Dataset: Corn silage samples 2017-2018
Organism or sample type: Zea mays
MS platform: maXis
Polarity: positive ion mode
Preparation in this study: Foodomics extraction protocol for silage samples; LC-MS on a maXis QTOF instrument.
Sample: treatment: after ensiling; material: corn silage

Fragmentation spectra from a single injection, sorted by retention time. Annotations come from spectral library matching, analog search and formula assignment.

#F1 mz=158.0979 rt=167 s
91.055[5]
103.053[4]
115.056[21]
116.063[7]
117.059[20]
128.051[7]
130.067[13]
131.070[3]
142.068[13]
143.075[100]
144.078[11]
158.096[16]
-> Assigned ions: 142.068 C10H8N+, 130.067 C9H8N+, 128.051 C9H6N+, 115.056 C9H7+. Composition C11H12N+; not identified further. May be an in-source fragment. (p = 1.00)

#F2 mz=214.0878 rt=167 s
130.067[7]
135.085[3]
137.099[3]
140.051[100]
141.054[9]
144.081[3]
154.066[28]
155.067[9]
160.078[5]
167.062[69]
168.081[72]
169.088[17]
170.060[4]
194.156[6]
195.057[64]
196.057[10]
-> Composition C13H12NO2+; not identified further. This ion alone may not settle the call. (p = 0.95)

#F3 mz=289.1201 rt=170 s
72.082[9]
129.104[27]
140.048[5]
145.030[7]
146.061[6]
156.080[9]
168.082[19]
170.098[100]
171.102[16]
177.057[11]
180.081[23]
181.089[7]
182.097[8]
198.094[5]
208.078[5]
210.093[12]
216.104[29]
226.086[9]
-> Main product ions: 216.104 C13H14NO2+, 210.093 C14H12NO+, 180.081 C13H10N+, 177.057 C10H9O3+, 170.098 C12H12N+, 168.082 C12H10N+. Ion C15H17N2O4+, likely [M+H]+ of C15H16N2O4; structure open. (p = 0.96).
Structure candidates for C15H16N2O4 [M+H]+, most likely first: O=C(O)CCC1NC(C(=O)O)Cc2c1[nH]c1ccccc21, p=0.49 | O=C(O)CCC1(C(=O)O)NCCc2c1[nH]c1ccccc21, p=0.09 | something else, p=0.42

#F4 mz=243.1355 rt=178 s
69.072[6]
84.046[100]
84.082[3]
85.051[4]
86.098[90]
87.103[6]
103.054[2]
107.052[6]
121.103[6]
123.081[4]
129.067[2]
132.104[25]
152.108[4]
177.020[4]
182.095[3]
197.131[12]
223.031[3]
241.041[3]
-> Fragments: 197.131 C10H17N2O2+, 132.104 C6H14NO2+, 123.081 C8H11O+, 86.098 C5H12N+, 84.046 C4H6NO+, 69.072 C5H9+. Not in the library, but it fragments like Pro-ile (CCC(C)C(NC(=O)C1CCCN1)C(=O)O) offset by +13.9793 = +O -H2. (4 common, 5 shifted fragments) Ion C11H19N2O4+, neutral C11H18N2O4. The link is tentative.

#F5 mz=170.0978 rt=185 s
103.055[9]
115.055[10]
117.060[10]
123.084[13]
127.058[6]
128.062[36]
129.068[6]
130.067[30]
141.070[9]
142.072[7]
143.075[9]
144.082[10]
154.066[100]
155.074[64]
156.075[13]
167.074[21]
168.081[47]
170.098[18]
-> Composition C12H12N+; not identified further. (p = 1.00)

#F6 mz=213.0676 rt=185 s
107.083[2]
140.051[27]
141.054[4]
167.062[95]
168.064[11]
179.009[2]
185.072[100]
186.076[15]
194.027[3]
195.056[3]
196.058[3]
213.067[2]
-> Assigned ions: 185.072 C11H9N2O+, 167.062 C11H7N2+, 140.051 C10H6N+. Ion C12H9N2O2+, likely [M+H]+ of C12H8N2O2; structure open. (p = 0.98).
Structure candidates for C12H8N2O2 [M+H]+, most likely first: 9H-pyrido[3,4-b]indole-3-carboxylic acid, O=C(O)c1cc2c(cn1)[nH]c1ccccc12, p=0.24 | 1,6-Phenazinediol, O=c1cccc2[nH]c3c(O)cccc3nc1-2, p=0.05 | something else, p=0.71

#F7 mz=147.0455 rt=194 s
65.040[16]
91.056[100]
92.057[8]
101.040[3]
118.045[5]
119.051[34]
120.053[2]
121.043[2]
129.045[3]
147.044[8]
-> Main product ions: 119.051 C8H7O+, 91.056 C7H7+, 65.040 C5H5+. Composition C9H7O2+; not identified further. (p = 1.00)

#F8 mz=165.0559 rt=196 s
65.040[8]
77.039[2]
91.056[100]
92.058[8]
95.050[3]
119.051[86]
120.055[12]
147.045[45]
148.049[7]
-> Fragment formulas: 147.045 C9H7O2+, 119.051 C8H7O+, 91.056 C7H7+. Composition C9H9O3+; not identified further. Class: Cinnamic acids and derivatives. (p = 1.00)

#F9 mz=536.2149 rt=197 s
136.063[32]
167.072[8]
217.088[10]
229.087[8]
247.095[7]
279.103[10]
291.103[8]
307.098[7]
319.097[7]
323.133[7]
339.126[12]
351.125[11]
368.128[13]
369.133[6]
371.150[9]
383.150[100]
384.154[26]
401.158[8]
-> Unassigned.

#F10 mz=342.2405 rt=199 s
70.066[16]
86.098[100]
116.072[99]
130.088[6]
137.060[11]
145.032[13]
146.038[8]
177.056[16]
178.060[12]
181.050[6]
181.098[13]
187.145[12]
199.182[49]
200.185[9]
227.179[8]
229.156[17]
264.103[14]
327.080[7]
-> Assigned ions: 199.182 C11H23N2O+, 116.072 C5H10NO2+, 86.098 C5H12N+. Ion C17H32N3O4+, likely [M+H]+ of C17H31N3O4; structure open. (p = 0.93).
Structure candidates for C17H31N3O4 [M+H]+, most likely first: Ile-Ile-Pro, CCC(C)C(N)C(=O)NC(C(=O)N1CCCC1C(=O)O)C(C)CC, p=0.06 | Ile-Leu-Pro, CCC(C)C(N)C(=O)NC(CC(C)C)C(=O)N1CCCC1C(=O)O, p=0.04 | something else, p=0.90

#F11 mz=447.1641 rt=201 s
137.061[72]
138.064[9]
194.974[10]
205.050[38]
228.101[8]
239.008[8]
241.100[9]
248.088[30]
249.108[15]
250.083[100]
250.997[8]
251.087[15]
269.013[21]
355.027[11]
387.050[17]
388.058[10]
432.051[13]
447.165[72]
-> Not annotated.

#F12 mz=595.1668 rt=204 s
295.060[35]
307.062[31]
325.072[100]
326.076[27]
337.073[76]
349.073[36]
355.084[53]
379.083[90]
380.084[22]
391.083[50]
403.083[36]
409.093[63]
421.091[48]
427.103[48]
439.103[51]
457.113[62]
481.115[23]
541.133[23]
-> Assigned ions: 337.073 C19H13O6+, 325.072 C18H13O6+. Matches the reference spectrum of Vicenin 2. Formula C27H30O15, ion [M+H]+, structure O=c1cc(-c2ccc(O)cc2)oc2c(C3OC(CO)C(O)C(O)C3O)c(O)c(C3OC(CO)C(O)C(O)C3O)c(O)c12. The spectrum does not separate it from 5,7-dihydroxy-3-(4-hydroxyphenyl)-6,8-bis[3,4,5-trihydroxy-6-(hydroxymethyl)oxan-2-yl]chromen-4-one (O=c1c(-c2ccc(O)cc2)coc2c(C3OC(CO)C(O)C(O)C3O)c(O)c(C3OC(CO)C(O)C(O)C3O)c(O)c12). (Phenylpropanoids and polyketides > Flavonoids)

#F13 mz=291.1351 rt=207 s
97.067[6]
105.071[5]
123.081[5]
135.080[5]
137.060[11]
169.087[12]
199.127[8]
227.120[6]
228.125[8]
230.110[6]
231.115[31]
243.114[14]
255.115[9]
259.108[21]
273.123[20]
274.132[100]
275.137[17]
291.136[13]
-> Ion C15H19N2O4+, likely [M+H]+ of C15H18N2O4; structure open. (p = 0.95).
Structure candidates for C15H18N2O4 [M+H]+, most likely first: COc1ccc(-c2c(C)n([O-])c(C)c(C)[n+]2=O)cc1OC, p=0.45 | something else, p=0.55

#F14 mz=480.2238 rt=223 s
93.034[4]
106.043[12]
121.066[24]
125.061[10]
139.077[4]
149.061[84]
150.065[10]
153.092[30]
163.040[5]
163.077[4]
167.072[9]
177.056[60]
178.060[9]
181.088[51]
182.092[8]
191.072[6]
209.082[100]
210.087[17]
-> Fragment formulas: 209.082 C11H13O4+, 181.088 C10H13O3+, 177.056 C10H9O3+, 153.092 C9H13O2+, 149.061 C9H9O2+, 121.066 C8H9O+. Ion C24H34NO9+, likely [M+NH4]+ of C24H30O9; structure open. (p = 0.95)

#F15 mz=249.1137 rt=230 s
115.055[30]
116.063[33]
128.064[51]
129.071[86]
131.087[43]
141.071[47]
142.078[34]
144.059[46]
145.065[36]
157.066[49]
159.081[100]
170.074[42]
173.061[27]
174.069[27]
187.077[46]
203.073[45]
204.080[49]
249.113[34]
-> Fragments: 159.081 C11H11O+, 157.066 C11H9O+, 129.071 C10H9+. Composition C14H17O4+; not identified further. (p = 1.00)

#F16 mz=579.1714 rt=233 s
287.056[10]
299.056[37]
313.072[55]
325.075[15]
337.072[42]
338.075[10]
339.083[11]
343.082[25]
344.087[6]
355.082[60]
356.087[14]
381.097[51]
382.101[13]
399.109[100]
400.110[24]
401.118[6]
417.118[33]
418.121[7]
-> Assigned ions: 399.109 C21H19O8+, 381.097 C21H17O7+, 355.082 C19H15O7+, 337.072 C19H13O6+, 313.072 C17H13O6+, 299.056 C16H11O6+. Ion C27H31O14+, likely [M+H]+ of C27H30O14; structure open. Class: Flavonoids. (p = 0.98)

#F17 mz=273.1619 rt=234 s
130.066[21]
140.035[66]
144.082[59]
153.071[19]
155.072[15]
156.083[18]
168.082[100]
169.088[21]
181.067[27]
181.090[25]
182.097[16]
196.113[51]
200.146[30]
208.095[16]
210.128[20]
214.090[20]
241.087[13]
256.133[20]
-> Main product ions: 200.146 C14H18N+, 196.113 C14H14N+, 168.082 C12H10N+, 144.082 C10H10N+. Ion C16H21N2O2+, likely [M+H]+ of C16H20N2O2; structure open. (p = 0.93).
Structure candidates for C16H20N2O2 [M+H]+, most likely first: CC(C)CC1NC(C(=O)O)Cc2c1[nH]c1ccccc21, p=0.24 | CCCCC1NC(C(=O)O)Cc2c1[nH]c1ccccc21, p=0.06 | CC(C)=CCc1[nH]c2ccccc2c1CC(N)C(=O)O, p=0.04 | something else, p=0.66

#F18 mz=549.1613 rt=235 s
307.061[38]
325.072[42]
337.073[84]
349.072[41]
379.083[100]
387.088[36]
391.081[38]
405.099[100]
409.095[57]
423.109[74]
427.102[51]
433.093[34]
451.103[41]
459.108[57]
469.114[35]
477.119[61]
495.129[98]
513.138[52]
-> Fragments: 495.129 C26H23O10+, 405.099 C23H17O7+, 337.073 C19H13O6+. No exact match. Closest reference: Isoschaftoside, O=c1cc(-c2ccc(O)cc2)oc2c(C3OC(CO)C(O)C(O)C3O)c(O)c(C3OCC(O)C(O)C3O)c(O)c12 ([M+H]+ 565.1552), shifted by -15.9949 (-O). 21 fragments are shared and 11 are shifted. Likely C26H28O13, observed as [M+H]+. The scaffold is a hypothesis.

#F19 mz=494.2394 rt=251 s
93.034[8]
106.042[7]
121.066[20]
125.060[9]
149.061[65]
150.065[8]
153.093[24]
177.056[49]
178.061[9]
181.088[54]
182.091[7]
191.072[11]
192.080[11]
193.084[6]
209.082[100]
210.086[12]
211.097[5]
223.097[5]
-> Main product ions: 209.082 C11H13O4+, 181.088 C10H13O3+, 177.056 C10H9O3+, 149.061 C9H9O2+. Ion C25H36NO9+, likely [M+NH4]+ of C25H32O9; structure open. (p = 0.97).
Structure candidates for C25H32O9 [M+NH4]+, most likely first: COc1cc(C(OC(C)=O)C(C)Oc2c(OC)cc(C=CCO)cc2OC)cc(OC)c1OC, p=0.12 | something else, p=0.88

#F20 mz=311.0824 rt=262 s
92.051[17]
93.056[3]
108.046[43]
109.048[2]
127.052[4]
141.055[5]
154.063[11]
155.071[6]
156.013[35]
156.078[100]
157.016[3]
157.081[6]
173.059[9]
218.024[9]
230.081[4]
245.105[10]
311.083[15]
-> Peaks explained: 245.105 C12H13N4O2+, 156.078 C6H10N3O2+, 156.013 C6H6NO2S+, 154.063 C6H8N3O2+, 108.046 C6H6NO+, 92.051 C6H6N+. Composition C12H15N4O4S+; not identified further. Class: Benzene and substituted derivatives. (p = 1.00)

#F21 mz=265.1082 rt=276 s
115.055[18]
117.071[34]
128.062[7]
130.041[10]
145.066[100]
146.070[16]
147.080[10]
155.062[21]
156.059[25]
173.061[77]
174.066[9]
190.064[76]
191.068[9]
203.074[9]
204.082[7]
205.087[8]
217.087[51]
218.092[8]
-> Assigned ions: 217.087 C13H13O3+, 173.061 C11H9O2+, 145.066 C10H9O+. Composition C14H17O5+; not identified further. (p = 0.97).
Structure candidates, most likely first: COC(=O)C=CC=Cc1cc(OC)c(O)c(OC)c1 as [M+H]+, p=0.06 | COc1cc(C2OCC3C(O)OCC23)cc(OC)c1O as [M+H-H2O]+, p=0.05 | something else, p=0.89

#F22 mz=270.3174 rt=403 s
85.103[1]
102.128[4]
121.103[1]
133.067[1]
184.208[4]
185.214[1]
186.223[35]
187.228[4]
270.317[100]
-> Main product ions: 186.223 C12H28N+, 184.208 C12H26N+. Composition C18H40N+; not identified further. Class: Organonitrogen compounds. (p = 1.00)

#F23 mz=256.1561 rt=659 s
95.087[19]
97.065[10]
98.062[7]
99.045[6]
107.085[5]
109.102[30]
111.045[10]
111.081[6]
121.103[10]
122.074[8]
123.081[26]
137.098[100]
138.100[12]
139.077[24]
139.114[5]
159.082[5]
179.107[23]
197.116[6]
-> Main product ions: 137.098 C9H13O+, 123.081 C8H11O+, 109.102 C8H13+. Composition C13H22NO4+; not identified further. (p = 0.97)

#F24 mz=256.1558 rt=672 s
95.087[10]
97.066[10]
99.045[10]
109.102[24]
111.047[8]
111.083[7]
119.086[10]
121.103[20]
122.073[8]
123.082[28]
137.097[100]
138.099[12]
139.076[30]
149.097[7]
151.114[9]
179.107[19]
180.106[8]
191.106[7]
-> Composition C13H22NO4+; not identified further. (p = 0.97)

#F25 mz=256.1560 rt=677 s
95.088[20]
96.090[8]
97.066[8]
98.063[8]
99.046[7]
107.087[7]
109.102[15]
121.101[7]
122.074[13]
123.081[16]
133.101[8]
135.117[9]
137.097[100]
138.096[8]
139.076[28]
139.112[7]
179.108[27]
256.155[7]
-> Main product ions: 179.108 C11H15O2+, 139.076 C8H11O2+, 137.097 C9H13O+. Composition C13H22NO4+; not identified further. (p = 0.97)

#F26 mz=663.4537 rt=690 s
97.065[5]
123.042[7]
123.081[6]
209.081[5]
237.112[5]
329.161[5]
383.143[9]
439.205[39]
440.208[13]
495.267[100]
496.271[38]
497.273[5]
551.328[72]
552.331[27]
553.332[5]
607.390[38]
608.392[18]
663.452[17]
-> Main product ions: 551.328 C34H48O4P+, 495.267 C30H40O4P+, 439.205 C26H32O4P+, 383.143 C22H24O4P+. [M+H]+, C42H63O4P, CC(C)(C)c1ccc(OP(=O)(Oc2ccc(C(C)(C)C)cc2C(C)(C)C)Oc2ccc(C(C)(C)C)cc2C(C)(C)C)c(C(C)(C)C)c1, Tris(2,4-di-tert-butylphenyl)phosphate [level 2]. Compound class: Organic phosphoric acids and derivatives.

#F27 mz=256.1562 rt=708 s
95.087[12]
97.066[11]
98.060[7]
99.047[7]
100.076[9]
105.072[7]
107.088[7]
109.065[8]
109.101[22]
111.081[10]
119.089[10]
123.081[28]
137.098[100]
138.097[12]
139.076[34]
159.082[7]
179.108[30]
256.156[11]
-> Main product ions: 179.108 C11H15O2+, 139.076 C8H11O2+, 137.098 C9H13O+, 123.081 C8H11O+, 109.101 C8H13+, 95.087 C7H11+. Composition C13H22NO4+; not identified further. (p = 0.97)

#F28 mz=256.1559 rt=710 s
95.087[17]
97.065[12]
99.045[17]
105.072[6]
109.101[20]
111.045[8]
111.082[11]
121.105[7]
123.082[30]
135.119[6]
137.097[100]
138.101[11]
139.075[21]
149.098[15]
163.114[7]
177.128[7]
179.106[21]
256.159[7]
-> Assigned ions: 137.097 C9H13O+, 123.082 C8H11O+. Composition C13H22NO4+; not identified further. (p = 0.97)

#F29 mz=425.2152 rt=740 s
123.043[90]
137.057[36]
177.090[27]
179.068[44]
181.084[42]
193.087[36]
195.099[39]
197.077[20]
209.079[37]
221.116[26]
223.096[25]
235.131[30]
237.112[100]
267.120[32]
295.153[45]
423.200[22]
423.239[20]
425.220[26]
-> Fragments: 237.112 C11H18NaO4+, 123.043 C5H8NaO2+. Ion C20H34NaO8+, likely [M+Na]+ of C20H34O8; structure open. (p = 0.91)

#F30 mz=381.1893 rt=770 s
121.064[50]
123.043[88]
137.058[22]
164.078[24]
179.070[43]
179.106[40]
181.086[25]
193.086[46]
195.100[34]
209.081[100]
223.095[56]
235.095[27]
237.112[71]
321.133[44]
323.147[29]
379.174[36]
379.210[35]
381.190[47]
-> No annotation.

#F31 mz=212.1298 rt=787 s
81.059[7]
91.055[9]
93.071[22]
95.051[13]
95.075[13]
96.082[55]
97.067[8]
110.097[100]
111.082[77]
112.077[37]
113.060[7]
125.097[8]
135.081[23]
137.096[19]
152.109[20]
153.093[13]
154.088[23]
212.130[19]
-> Fragments: 111.082 C7H11O+, 110.097 C7H12N+. Composition C11H18NO3+; not identified further. (p = 0.99)
